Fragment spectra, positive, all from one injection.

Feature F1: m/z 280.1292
70.0287 18
87.0553 63 C3H7N2O+ (loss of C10H11NO3)
103.0542 25 C8H7+ (loss of C5H11N3O4)
107.0492 11 C7H7O+ (loss of C6H11N3O3)
120.0808 87 C8H10N+ phenylalanine immonium
130.0652 13 C9H8N+ (loss of C4H10N2O4)
131.0492 20 C9H7O+ (loss of C4H11N3O3)
166.0862 35 C9H12NO2+ from *NC(Cc1ccccc1)C(=O)O
172.0756 23 C11H10NO+ (loss of C2H8N2O3)
175.0866 75 C10H11N2O+ (loss of C3H7NO3)
182.0601 28 C12H8NO+ (loss of CH10N2O3)
200.0706 100 C12H10NO2+ (loss of CH8N2O2)
221.0921 48 C11H13N2O3+ from *C(N)C(=O)NC(Cc1ccccc1)C(=O)O
234.1234 14 C12H16N3O2+ (loss of CH2O2)
245.0919 12 C13H13N2O3+ (loss of H2O + NH3)
246.0759 68
263.1023 39 C13H15N2O4+ (loss of NH3)
280.1281 11 precursor
Result: asparaginyl-phenylalanine, C13H17N3O4, [M+H]+, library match (level 2). SMILES NC(=O)CC(N)C(=O)NC(Cc1ccccc1)C(=O)O. tR 3.0 min.

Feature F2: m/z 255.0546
56.0498 2 C3H6N+ (loss of C6H5N3O3S)
102.0551 2 C4H8NO2+ (loss of C5H3N3OS)
112.0216 4 C5H6NS+ (loss of C4H5N3O3)
126.0121 8 C4H4N3S+ (loss of C5H7NO3)
127.0324 6 C5H7N2S+ (loss of C4H4N2O3)
128.0275 3 C4H6N3S+ (loss of C5H5NO3)
137.0168 7 C6H5N2S+ (loss of C3H6N2O3)
154.0433 27 C6H8N3S+ (loss of C3H3NO3)
166.0433 18 C7H8N3S+ (loss of C2H3NO3)
169.0430 3 C7H9N2OS+ (loss of C2H2N2O2)
181.0540 7 C7H9N4S+ (loss of C2H2O3)
182.0381 6 C7H8N3OS+ (loss of C2H3NO2)
184.0182 2 C6H6N3O2S+ (loss of C3H5NO)
194.0383 9 C8H8N3OS+ (loss of CH3NO2)
209.0491 7 C8H9N4OS+ (loss of CH2O2)
211.0648 13 C8H11N4OS+ (loss of CO2)
227.0597 3 C8H11N4O2S+ (loss of CO)
255.0543 100 precursor
Result: The ion is C9H11N4O3S+. tR 3.0 min.

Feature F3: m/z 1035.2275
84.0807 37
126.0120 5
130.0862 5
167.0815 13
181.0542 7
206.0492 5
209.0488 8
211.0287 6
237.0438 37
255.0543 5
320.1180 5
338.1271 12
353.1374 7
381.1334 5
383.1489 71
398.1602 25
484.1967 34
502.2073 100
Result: Unassigned. tR 3.0 min.

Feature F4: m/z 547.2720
60.0446 12 C2H6NO+
83.0603 15 C4H7N2+
84.0443 100 C4H6NO+
86.0964 63 C5H12N+
87.0552 13 C3H7N2O+
90.0549 16 C3H8NO2+
101.0709 84 C4H9N2O+
173.1284 66 C8H17N2O2+
201.0874 9
201.1232 25 C9H17N2O3+
212.1028 16 C9H14N3O3+
241.0812 12
258.1081 17 C10H16N3O5+
329.1446 21
329.1816 23
330.1289 10 C13H20N3O7+
347.1559 24 C13H23N4O7+
458.2236 16 C19H32N5O8+ (loss of C3H7NO2)
Result: Ion C22H39N6O10+, likely [M+H]+ of C22H38N6O10; structure open. Likely class: Carboxylic acids and derivatives. tR 3.0 min.
Candidates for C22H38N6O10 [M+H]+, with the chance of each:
- CC(C)CC(NC(=O)C(N)CO)C(=O)NC(CCC(N)=O)C(=O)NC(CCC(=O)O)C(=O)NC(C)C(=O)O (in silico) 0.17
- other 0.83

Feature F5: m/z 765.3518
70.0651 89 C4H8N+
84.0444 58 C4H6NO+
98.0599 9 C5H8NO+
101.0709 22 C4H9N2O+
126.0549 6 C6H8NO2+
129.0659 12 C5H9N2O2+
130.0499 16 C5H8NO3+
141.0660 5 C6H9N2O2+
147.0763 25 C5H11N2O3+
169.0605 15 C7H9N2O3+
181.0970 4 C9H13N2O2+
186.0872 7 C7H12N3O3+
227.1022 4
244.1289 45
297.1185 13
341.1814 100
425.1761 12
522.2296 5
Result: Ion C32H49N10O12+, likely [M+H]+ of C32H48N10O12; structure open. Likely class: Polypeptides. tR 3.0 min.
Candidates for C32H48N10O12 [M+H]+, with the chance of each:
- NC(=O)CCC(NC(=O)C1CCCN1C(=O)C1CCCN1C(=O)C(CCC(N)=O)NC(=O)C(CCC(N)=O)NC(=O)CNC(=O)C1CCC(=O)N1)C(=O)O (in silico) 0.21
- other 0.79

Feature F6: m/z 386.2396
70.0652 100 C4H8N+
84.0807 4
86.0964 12 C5H12N+
115.0866 5 C5H11N2O+
116.0706 6 C5H10NO2+
159.0765 6 C6H11N2O3+
176.1035 4 C6H14N3O3+
211.1443 4 C11H19N2O2+ (loss of C6H13N3O3)
212.1392 5 C10H18N3O2+ (loss of C7H14N2O3)
230.1499 5 C10H20N3O3+ (loss of C7H12N2O2)
256.1290 30 C11H18N3O4+ (loss of C6H14N2O)
273.1557 25 C11H21N4O4+ (loss of C6H11NO)
325.2240 5 C16H29N4O3+ (loss of CH3NO2)
369.2126 10 C17H29N4O5+ (loss of NH3)
386.2406 24 precursor
Result: Ion C17H32N5O5+, likely [M+H]+ of C17H31N5O5; structure open. Likely class: Polypeptides. tR 3.0 min.
Candidates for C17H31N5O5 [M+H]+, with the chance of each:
- CCC(C)C(N)C(=O)N1CCCC1C(=O)NC(CCCNC(N)=O)C(=O)O (in silico) 0.22
- other 0.78

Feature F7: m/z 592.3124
56.0497 10 C3H6N+
60.0446 11 C2H6NO+
84.0808 38 C5H10N+
86.0964 72 C5H12N+
87.0553 15 C3H7N2O+
104.0527 12 C4H10NS+
115.0502 15 C4H7N2O2+
129.1023 16 C6H13N2O+
130.0862 14 C6H12NO2+
147.1128 14 C6H15N2O2+
157.0607 13 C6H9N2O3+
173.1284 10 C8H17N2O2+
174.0874 19 C6H12N3O3+
184.0717 13 C7H10N3O3+
202.0818 14
278.1531 14
315.1657 14
592.3114 100 precursor
Result: Ion C24H46N7O8S+, likely [M+H]+ of C24H45N7O8S; structure open. tR 3.0 min.
Candidates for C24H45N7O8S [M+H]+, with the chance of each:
- CCC(C)C(NC(=O)C(CO)NC(=O)C(N)CC(N)=O)C(=O)NC(CCSC)C(=O)NC(CCCCN)C(=O)O 0.44
- other 0.56

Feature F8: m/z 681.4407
70.0652 15 C4H8N+
83.0604 8 C4H7N2+
84.0808 47 C5H10N+
110.0713 100 C5H8N3+
155.0927 16 C6H11N4O+
183.1492 5 C10H19N2O+
185.1287 5 C9H17N2O2+
191.1180 9 C11H15N2O+
234.1358 6 C11H16N5O+
236.1755 9 C13H22N3O+
252.1451 8
274.2120 5
278.1239 5
387.2958 14
416.2376 5
638.4342 24 C30H56N9O6+ (loss of HNCO)
664.4139 6 C31H54N9O7+ (loss of NH3)
681.4399 83 precursor
Result: Ion C31H57N10O7+, likely [M+H]+ of C31H56N10O7; structure open. tR 3.0 min.

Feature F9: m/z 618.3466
60.0445 15 C2H6NO+
70.0652 17 C4H8N+
72.0808 46 C4H10N+
84.0444 9 C4H6NO+
84.0807 35 C5H10N+
86.0964 39 C5H12N+
115.0501 8 C4H7N2O2+
129.1021 35 C6H13N2O+
130.0863 14 C6H12NO2+
147.1128 16 C6H15N2O2+
157.0608 19 C6H9N2O3+
175.0710 23 C6H11N2O4+
203.0661 26
260.0871 25
260.1967 8 C12H26N3O3+
331.1610 7
416.2865 7 C19H38N5O5+
618.3442 100 precursor
Result: Ion C26H48N7O10+, likely [M+H]+ of C26H47N7O10; structure open. tR 3.1 min.

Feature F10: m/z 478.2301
70.0652 63 C4H8N+
84.0443 8 C4H6NO+
84.0807 7 C5H10N+
86.0963 5 C5H12N+
91.0541 4 C7H7+
110.0715 9 C5H8N3+
120.0808 100 C8H10N+
129.1020 4
136.0759 10 C8H10NO+
165.1022 17 C9H13N2O+
203.1025 64 C8H15N2O4+
259.1077 5 C14H15N2O3+
276.1341 18 C14H18N3O3+
Result: Ion C22H32N5O7+, likely [M+H]+ of C22H31N5O7; structure open. tR 3.1 min.
Candidates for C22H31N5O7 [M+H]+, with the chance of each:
- NC(=O)CCC(NC(=O)C(N)Cc1ccccc1)C(=O)N1CCCC1C(=O)NC(CO)C(=O)O (in silico) 0.21
- other 0.79

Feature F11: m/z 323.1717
70.0652 100 C4H8N+
86.0598 3
113.0709 55 C5H9N2O+
115.0866 13 C5H11N2O+
120.0808 99 C8H10N+
141.0658 6 C6H9N2O2+ (loss of C9H14N2O2)
146.0603 4
166.0862 32 C9H12NO2+ (loss of C6H11N3O2)
215.1183 4 C13H15N2O+ (loss of C2H8N2O3)
243.1126 16 C14H15N2O2+ (loss of CH8N2O2)
260.1394 8 C14H18N3O2+ (loss of CH5NO2)
289.1182 19
306.1445 78 C15H20N3O4+ (loss of NH3)
323.1706 6 precursor
Result: Ion C15H23N4O4+, likely [M+H]+ of C15H22N4O4; structure open. tR 3.1 min.
Candidates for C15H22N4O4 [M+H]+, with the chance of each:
- NC(=O)NCCCC(N)C(=O)NC(Cc1ccccc1)C(=O)O (in silico) 0.21
- other 0.79

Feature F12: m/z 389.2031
70.0651 23 C4H8N+
72.0808 4 C4H10N+
84.0444 30 C4H6NO+
84.0807 5 C5H10N+
86.0964 100 C5H12N+
96.0444 6 C5H6NO+
102.0550 25 C4H8NO2+
110.0712 6 C5H8N3+
124.0393 4 C6H6NO2+
129.0658 8 C5H9N2O2+
141.0657 14 C6H9N2O2+
159.0765 13 C6H11N2O3+
187.0712 19 C7H11N2O4+
197.1282 4 C10H17N2O2+ (loss of C6H12N2O5)
203.1389 30 C9H19N2O3+ (loss of C7H10N2O4)
240.0972 5 C10H14N3O4+ (loss of C6H15NO3)
300.1544 9 C13H22N3O5+ (loss of C3H7NO2)
354.1714 5
Result: Ion C16H29N4O7+, likely [M+H]+ of C16H28N4O7; structure open. tR 3.1 min.

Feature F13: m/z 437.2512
70.0652 59 C4H8N+
83.0603 4
84.0808 8 C5H10N+
86.0964 17 C5H12N+
110.0713 100 C5H8N3+
129.1024 5 C6H13N2O+
138.0659 5 C6H8N3O+
156.0763 4 C6H10N3O2+
162.1029 4 C9H12N3+
166.0610 8 C7H8N3O2+
183.1491 5 C10H19N2O+
207.1239 4
209.1031 12 C9H13N4O2+
227.1137 68 C9H15N4O3+
235.1187 13 C11H15N4O2+
324.1667 10 C14H22N5O4+ (loss of C6H11NO)
348.2012 6 C17H26N5O3+ (loss of C3H7NO2)
437.2503 26 precursor
Result: Ion C20H33N6O5+, likely [M+H]+ of C20H32N6O5; structure open. tR 3.1 min.
Candidates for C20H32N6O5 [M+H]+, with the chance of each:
- CC(C)CC(N)C(=O)N1CCCC1C(=O)NC(Cc1cnc[nH]1)C(=O)NC(C)C(=O)O (in silico) 0.07
- CCC(C)C(N)C(=O)N1CCCC1C(=O)NC(Cc1cnc[nH]1)C(=O)NC(C)C(=O)O (in silico) 0.06
- other 0.87

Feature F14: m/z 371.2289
70.0651 4 C4H8N+
84.0444 23 C4H6NO+
84.0808 64 C5H10N+
86.0964 53 C5H12N+
129.0657 4
129.1022 17 C6H13N2O+
130.0863 29 C6H12NO2+
141.0660 2
147.1127 22 C6H15N2O2+
197.1287 15 C10H17N2O2+ (loss of C7H14N2O3)
371.2283 100 precursor
Result: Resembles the [M+H]+ spectrum of PyroGlu-Pro-Lys (NCCCCC(NC(=O)C1CCCN1C(=O)C1CCC(=O)N1)C(=O)O, m/z 355.1976); the precursor differs by +CH4. That gives C17H30N4O5 ([M+H]+). The link is tentative. tR 3.2 min.

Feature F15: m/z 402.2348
56.0497 4 C3H6N+
70.0652 14 C4H8N+
72.0808 13 C4H10N+
83.0603 18 C4H7N2+
84.0444 63 C4H6NO+
84.0809 14 C5H10N+
86.0964 100 C5H12N+
90.0550 27 C3H8NO2+
101.0710 39 C4H9N2O+
129.1022 7 C6H13N2O+
154.0971 4
155.0815 9 C7H11N2O2+
157.1336 40 C8H17N2O+
185.1285 18 C9H17N2O2+
200.1027 59 C8H14N3O3+
201.0872 34 C8H13N2O4+
218.1133 42 C8H16N3O4+ (loss of C9H16N2O2)
313.1866 12 C14H25N4O4+ (loss of C3H7NO2)
Result: Ion C17H32N5O6+, likely [M+H]+ of C17H31N5O6; structure open. tR 3.2 min.

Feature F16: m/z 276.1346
85.0284 13 C4H5O2+ (loss of C10H13N3O)
88.0392 8 C3H6NO2+ (loss of C11H12N2O)
115.0544 4
130.0652 20 C9H8N+ (loss of C5H10N2O3)
132.0808 50 C9H10N+ (loss of C5H8N2O3)
142.0651 7 C10H8N+ (loss of C4H10N2O3)
144.0809 46 C10H10N+ (loss of C4H8N2O3)
159.0917 100 C10H11N2+ (loss of C4H7NO3)
160.0758 4
170.0602 18 C11H8NO+ (loss of C3H10N2O2)
259.1076 60 C14H15N2O3+ (loss of NH3)
276.1352 8 precursor
Result: The ion is C14H18N3O3+. tR 3.2 min.

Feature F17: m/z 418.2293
70.0652 100 C4H8N+
84.0444 34 C4H6NO+
84.0809 15 C5H10N+
86.0964 82 C5H12N+
102.0550 25 C4H8NO2+
110.0714 14 C5H8N3+
113.0710 42 C5H9N2O+
114.0549 15 C5H8NO2+
115.0867 26 C5H11N2O+
116.0707 7 C5H10NO2+
129.1024 8 C6H13N2O+
132.1021 46 C6H14NO2+
226.1190 8 C10H16N3O3+ (loss of C7H16N2O4)
242.1129 11 C10H16N3O4+ (loss of C7H16N2O3)
269.1244 11 C11H17N4O4+ (loss of C6H15NO3)
270.1081 22 C11H16N3O5+ (loss of C6H16N2O2)
383.1904 11 C17H27N4O6+ (loss of H2O + NH3)
401.2024 11 C17H29N4O7+ (loss of NH3)
Result: Ion C17H32N5O7+, likely [M+H]+ of C17H31N5O7; structure open. Likely class: Carboxylic acids and derivatives. tR 3.2 min.

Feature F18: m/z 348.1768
56.0496 9 C3H6N+
74.0600 54 C3H8NO+
84.0444 35 C4H6NO+
86.0964 87 C5H12N+
88.0393 27 C3H6NO2+
100.0758 14 C5H10NO+
110.0714 16 C5H8N3+
126.0550 56 C6H8NO2+
129.0660 17 C5H9N2O2+
132.1021 34 C6H14NO2+
144.0656 100 C6H10NO3+
171.0761 13 C7H11N2O3+ (loss of C7H15NO4)
189.0870 86 C7H13N2O4+ (loss of C7H13NO3)
199.0710 12 C8H11N2O4+ (loss of C6H15NO3)
217.0819 84 C8H13N2O5+ (loss of C6H13NO2)
233.1489 10 C10H21N2O4+ (loss of C4H5NO3)
284.1602 11 C13H22N3O4+ (loss of CH2O2 + H2O)
330.1663 18 C14H24N3O6+ (loss of H2O)
Result: Ion C14H26N3O7+, likely [M+H]+ of C14H25N3O7; structure open. tR 3.2 min.
Candidates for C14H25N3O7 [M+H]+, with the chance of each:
- Asp-Thr-Leu, CC(C)CC(NC(=O)C(NC(=O)C(N)CC(=O)O)C(C)O)C(=O)O 0.10
- Asp-Thr-Ile, CCC(C)C(NC(=O)C(NC(=O)C(N)CC(=O)O)C(C)O)C(=O)O 0.08
- other 0.82

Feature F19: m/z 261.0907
56.0497 30
61.0108 11
69.0699 3
84.0444 100 C4H6NO+ (loss of C6H11NO3S)
86.0964 41 C5H12N+ (loss of C5H5NO4S)
102.0550 4 C4H8NO2+ (loss of C6H9NO2S)
104.0528 28 C4H10NS+ (loss of C6H7NO4)
122.0601 4 C7H8NO+ (loss of C3H9NO3S)
130.0498 10 C5H8NO3+ (loss of C5H9NOS)
132.1020 21 C6H14NO2+ (loss of C4H3NO2S)
133.0318 20 C5H9O2S+ (loss of C5H8N2O2)
150.0583 46 C5H12NO2S+ (loss of C5H5NO2)
167.0814 50 C8H11N2O2+ (loss of C2H6O2S)
198.1121 4 C10H16NO3+ (loss of HNOS)
213.0869 32 C9H13N2O4+ (loss of CH4S)
215.0849 7 C9H15N2O2S+ (loss of CH2O2)
261.0900 11 precursor
Result: [M+H]+ of C10H16N2O4S. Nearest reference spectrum PyroGlu-Met, CSCCC(NC(=O)C1CCC(=O)N1)C(=O)O; the fit is partial, so an isomer is as likely. tR 3.2 min.

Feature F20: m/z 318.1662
72.0809 8 C4H10N+
84.0444 31 C4H6NO+
86.0964 100 C5H12N+
88.0393 22 C3H6NO2+
99.0553 18 C4H7N2O+
114.0549 12 C5H8NO2+
120.0808 26 C8H10N+ (loss of C5H14N2O6)
132.1019 53 C6H14NO2+ (loss of C7H10N2O4)
141.0658 20 C6H9N2O2+ (loss of C7H15NO4)
143.1184 8 C7H15N2O+ (loss of C6H9NO5)
159.0765 74 C6H11N2O3+ (loss of C7H13NO3)
166.0863 11 C9H12NO2+ (loss of C4H12N2O4)
173.1286 10 C8H17N2O2+ (loss of C5H7NO4)
187.0713 53 C7H11N2O4+ (loss of C6H13NO2)
189.1232 9 C8H17N2O3+ (loss of C5H7NO3)
231.1126 7
254.1491 9 C12H20N3O3+ (loss of CH2O2 + H2O)
277.1189 10
Result: Ion C13H24N3O6+, likely [M+H]+ of C13H23N3O6; structure open. tR 3.2 min.
Candidates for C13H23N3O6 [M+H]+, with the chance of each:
- Glu-Gly-Leu, CC(C)CC(NC(=O)CNC(=O)C(N)CCC(=O)O)C(=O)O 0.16
- Glu-Gly-Ile, CCC(C)C(NC(=O)CNC(=O)C(N)CCC(=O)O)C(=O)O 0.08
- other 0.76

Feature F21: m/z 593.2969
56.0498 6 C3H6N+
61.0108 3
69.0700 6 C5H9+
70.0652 10 C4H8N+
84.0808 28 C5H10N+
86.0964 100 C5H12N+
104.0529 11 C4H10NS+
110.0716 4
129.1024 16 C6H13N2O+
130.0500 5 C5H8NO3+
130.0863 12 C6H12NO2+
147.1129 14 C6H15N2O2+
175.0716 6
203.0668 3
278.1535 13
298.1396 5
316.1508 6
593.2958 83 precursor
Result: The ion is C24H45N6O9S+. tR 3.2 min.

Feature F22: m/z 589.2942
70.0652 100 C4H8N+
72.0808 10 C4H10N+
84.0443 35 C4H6NO+
84.0809 24 C5H10N+
86.0964 46 C5H12N+
87.0553 19 C3H7N2O+
102.0549 23 C4H8NO2+
113.0710 24 C5H9N2O+
114.0551 14 C5H8NO2+
115.0866 43 C5H11N2O+
127.0499 11 C5H7N2O2+
129.1023 17 C6H13N2O+
172.0722 11 C6H10N3O3+
226.1190 13 C10H16N3O3+
240.1346 11 C11H18N3O3+
287.1349 11
303.1667 15
440.1860 11
Result: Ion C23H41N8O10+, likely [M+H]+ of C23H40N8O10; structure open. tR 3.3 min.

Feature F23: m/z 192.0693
56.0498 58 C3H6N+ (loss of C4H8O3S)
61.0108 39 C2H5S+ (loss of C5H9NO3)
68.0495 4 C4H6N+ (loss of C3H8O3S)
74.0236 4 C2H4NO2+ (loss of C5H10OS)
74.0600 5 C3H8NO+ (loss of C4H6O2S)
91.0678 3
98.0601 75 C5H8NO+ (loss of C2H6O2S)
102.0550 10 C4H8NO2+ (loss of C3H6OS)
104.0529 100 C4H10NS+ (loss of C3H4O3)
133.0318 31 C5H9O2S+ (loss of C2H5NO)
144.0656 75 C6H10NO3+ (loss of CH4S)
146.0634 20 C6H12NOS+ (loss of CH2O2)
150.0583 45 C5H12NO2S+ (loss of C2H2O)
Result: [M+H]+, C7H13NO3S, CSCCC(NC(C)=O)C(=O)O, N-acetyl-dl-methionine [level 2] Could also be CCCC(=O)NC(CS)C(=O)O. tR 3.3 min.

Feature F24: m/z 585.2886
70.0652 100 C4H8N+
72.0807 6 C4H10N+
84.0808 7 C5H10N+
127.0867 48 C6H11N2O+
155.0815 38 C7H11N2O2+
169.1335 7 C9H17N2O+
252.1340 11 C12H18N3O3+
323.2074 9
351.2026 12
431.2131 4
438.2346 6
585.2861 21 precursor
Result: Ion C25H41N6O10+, likely [M+H]+ of C25H40N6O10; structure open. tR 3.3 min.
Candidates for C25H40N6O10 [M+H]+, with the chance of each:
- CC(C)C(NC(=O)C1CCCN1C(=O)C1CCCN1C(=O)CN)C(=O)NC(CO)C(=O)NC(CCC(=O)O)C(=O)O (in silico) 0.21
- other 0.79

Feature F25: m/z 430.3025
70.0652 13 C4H8N+
72.0808 21 C4H10N+
84.0808 71 C5H10N+
86.0964 15 C5H12N+
129.1023 100 C6H13N2O+
132.1020 3
200.1393 26 C9H18N3O2+
231.1686 4
256.1654 5 C12H22N3O3+ (loss of C8H18N2O2)
281.1960 4 C14H25N4O2+ (loss of C6H15NO3)
299.2075 14 C14H27N4O3+ (loss of C6H13NO2)
430.3033 26 precursor
Result: Ion C20H40N5O5+, likely [M+H]+ of C20H39N5O5; structure open. tR 3.3 min.

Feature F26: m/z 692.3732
70.0652 96 C4H8N+
84.0445 7 C4H6NO+
84.0808 6 C5H10N+
95.0602 4 C5H7N2+
98.0600 4 C5H8NO+
112.0870 9 C5H10N3+
113.0710 5 C5H9N2O+
115.0867 9 C5H11N2O+
127.0868 7 C6H11N2O+
136.0758 29 C8H10NO+
138.0662 5 C6H8N3O+
155.0815 11 C7H11N2O2+
185.1040 4
256.1292 6
261.1229 6
303.1451 23
320.1717 5
692.3721 100 precursor
Result: Ion C31H50N9O9+, likely [M+H]+ of C31H49N9O9; structure open. tR 3.3 min.
Candidates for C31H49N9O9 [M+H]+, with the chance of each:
- CC(C)C(NC(=O)C(NC(=O)CNC(=O)C1CCCN1C(=O)C(CCCNC(=N)N)NC(=O)C(N)Cc1ccc(O)cc1)C(C)O)C(=O)O (in silico) 0.14
- other 0.86

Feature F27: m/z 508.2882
70.0652 73 C4H8N+
72.0808 6 C4H10N+
84.0808 13 C5H10N+
86.0964 39 C5H12N+
110.0713 100 C5H8N3+
129.1023 11 C6H13N2O+
138.0663 5 C6H8N3O+
157.1335 10 C8H17N2O+
162.1025 11 C9H12N3+
166.0610 18 C7H8N3O2+
207.1241 12
209.1036 8
227.1137 31 C9H15N4O3+
235.1188 34
237.0979 8 C10H13N4O3+
306.1556 6 C14H20N5O3+
324.1662 66 C14H22N5O4+ (loss of C9H16N2O2)
508.2878 44 precursor
Result: Ion C23H38N7O6+, likely [M+H]+ of C23H37N7O6; structure open. Likely class: Polypeptides. tR 3.3 min.
Candidates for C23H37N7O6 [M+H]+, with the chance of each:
- CC(C)CC(NC(=O)C(C)N)C(=O)N1CCCC1C(=O)NC(Cc1c[nH]cn1)C(=O)NC(C)C(=O)O 0.28
- CCC(C)C(NC(=O)C(C)N)C(=O)N1CCCC1C(=O)NC(Cc1cnc[nH]1)C(=O)NC(C)C(=O)O (in silico) 0.08
- other 0.64

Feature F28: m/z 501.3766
70.0652 7 C4H8N+
84.0808 100 C5H10N+
86.0964 8 C5H12N+
101.1074 5 C5H13N2+
129.1023 56 C6H13N2O+
147.1128 5 C6H15N2O2+
197.1647 5 C11H21N2O+
242.1867 4
243.1705 4
260.1968 17 C12H26N3O3+
370.2809 4 C18H36N5O3+ (loss of C6H13NO2)
501.3758 51 precursor
Result: Ion C24H49N6O5+, likely [M+H]+ of C24H48N6O5; structure open. tR 3.3 min.

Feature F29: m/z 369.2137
70.0652 100 C4H8N+
127.0866 60 C6H11N2O+
155.0815 47 C7H11N2O2+
215.1390 11 C10H19N2O3+ (loss of C7H10N2O2)
252.1340 5 C12H18N3O3+ (loss of C5H11NO2)
369.2127 9 precursor
Result: Ion C17H29N4O5+, likely [M+H]+ of C17H28N4O5; structure open. Likely class: Polypeptides. tR 3.4 min.
Candidates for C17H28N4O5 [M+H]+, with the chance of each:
- CC(C)C(NC(=O)C1CCCN1C(=O)C1CCCN1C(=O)CN)C(=O)O (in silico) 0.22
- other 0.78

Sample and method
Organism: Homo sapiens
Instrument: Q Exactive
Sample: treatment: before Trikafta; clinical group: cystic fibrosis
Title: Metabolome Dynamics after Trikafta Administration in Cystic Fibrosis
